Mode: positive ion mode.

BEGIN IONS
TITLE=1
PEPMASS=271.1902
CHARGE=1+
239.1634 34 C14H23O3+ (CH4O lost)
221.1531 99 C14H21O2+ (CH6O2 lost)
211.1127 29
193.1583 100 C13H21O+ (C2H6O3 lost)
183.1167 26 C14H15+ (CH12O4 lost)
179.1063 52
175.1477 43 C13H19+ (C2H8O4 lost)
161.1320 31 C12H17+
161.0955 28
151.1114 27 C10H15O+
141.0906 31 C8H13O2+
137.0957 42 C9H13O+
133.1008 65 C10H13+
123.0802 27 C8H11O+
119.0853 38 C9H11+
95.0853 42 C7H11+
93.0697 38 C7H9+
85.0646 95 C5H9O+
83.0852 30 C6H11+
81.0697 35 C6H9+
69.0698 28 C5H9+
57.0701 48 C4H9+
END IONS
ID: C15H27O4+; most likely C15H26O4 as [M+H]+. No structure assigned. Observed at 569 s.

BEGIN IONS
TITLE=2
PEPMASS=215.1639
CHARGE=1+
201.1482 12 C11H21O3+ (CH2 lost)
183.1374 10 C11H19O2+ (CH4O lost)
165.1271 17 C11H17O+ (CH6O2 lost)
155.1426 4 C10H19O+ (C2H4O2 lost)
147.1165 20 C11H15+ (CH8O3 lost)
137.1321 100 C10H17+ (C2H6O3 lost)
123.1161 4 C9H15+ (C3H8O3 lost)
121.1007 4
109.1009 3
107.0853 5 C8H11+
105.0699 5 C8H9+
102.0005 4
99.0803 3
95.0853 66 C7H11+
93.0696 4 C7H9+
85.0646 5 C5H9O+
81.0697 96 C6H9+
71.0490 43 C4H7O+
69.0698 8 C5H9+
67.0542 17 C5H7+
57.0700 12 C4H9+
57.0337 14 C3H5O+
END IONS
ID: C12H23O3+; most likely C12H22O3 as [M+H]+. No structure assigned. Observed at 570 s.

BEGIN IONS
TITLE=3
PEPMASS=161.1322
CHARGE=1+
161.1321 100 C12H17+ precursor
159.1170 2
143.0852 3
133.1009 48 C10H13+ (C2H4 lost)
133.0649 4
131.0853 2
119.0853 70 C9H11+ (C3H6 lost)
117.0693 3 C9H9+ (C3H8 lost)
107.0853 4 C8H11+ (C4H6 lost)
105.0697 45 C8H9+ (C4H8 lost)
95.0854 6 C7H11+ (C5H6 lost)
93.0697 9 C7H9+ (C5H8 lost)
91.0540 28 C7H7+ (C5H10 lost)
83.0854 2
81.0697 13 C6H9+ (C6H8 lost)
79.0541 8 C6H7+ (C6H10 lost)
69.0698 4 C5H9+ (C7H8 lost)
67.0542 8 C5H7+ (C7H10 lost)
55.0544 5 C4H7+
END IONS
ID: The ion is C12H17+. May be an in-source fragment. Observed at 570 s.

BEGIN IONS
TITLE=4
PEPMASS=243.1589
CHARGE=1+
243.1584 34 C13H23O4+ precursor
211.1324 29 C12H19O3+ (CH4O lost)
201.1267 20
197.1322 27
193.1220 100 C12H17O2+ (CH6O2 lost)
183.1166 28
179.1426 22 C12H19O+ (CH2O2 + H2O lost)
171.1164 20 C13H15+ (H8O4 lost)
165.1270 41 C11H17O+ (C2H6O3 lost)
161.1320 50 C12H17+ (CH6O4 lost)
147.1166 44 C11H15+ (C2H8O4 lost)
137.1322 42 C10H17+
133.1010 47 C10H13+
123.1166 41 C9H15+
121.1009 23 C9H13+
119.0855 24 C9H11+
107.0852 22 C8H11+
105.0697 24 C8H9+
95.0853 54 C7H11+
83.0854 22 C6H11+
81.0697 44 C6H9+
69.0699 24 C5H9+
END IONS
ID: The ion is C13H23O4+. Observed at 569 s.

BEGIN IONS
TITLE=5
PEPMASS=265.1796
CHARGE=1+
265.1785 100 C16H25O3+ precursor
247.1688 19 C16H23O2+ (H2O lost)
233.1531 26 C15H21O2+ (CH4O lost)
205.1579 19 C14H21O+ (C2H4O2 lost)
205.1219 28 C13H17O2+ (C3H8O lost)
195.1740 33 C13H23O+ (C3H2O2 lost)
191.1062 39 C12H15O2+ (C4H10O lost)
173.1320 20 C13H17+ (C3H8O3 lost)
149.0957 24 C10H13O+
145.1010 19 C11H13+
137.0959 21 C9H13O+
135.0801 35 C9H11O+
133.1008 19 C10H13+
125.0595 21 C7H9O2+
121.1010 32 C9H13+
109.1010 29 C8H13+
107.0853 32 C8H11+
97.0646 24 C6H9O+
95.0853 44 C7H11+
93.0696 23 C7H9+
81.0697 34 C6H9+
69.0699 32 C5H9+
END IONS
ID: The ion is C16H25O3+. Observed at 569 s.

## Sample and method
Source given for the study: environmental samples
Study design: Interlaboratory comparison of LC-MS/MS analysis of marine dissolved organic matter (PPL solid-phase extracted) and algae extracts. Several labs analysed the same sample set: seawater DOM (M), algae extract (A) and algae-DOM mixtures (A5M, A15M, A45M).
Sample metadata: material: marine dissolved organic matter, PPL extract; method: laboratory 16; extract: PPL solid-phase extraction
Title: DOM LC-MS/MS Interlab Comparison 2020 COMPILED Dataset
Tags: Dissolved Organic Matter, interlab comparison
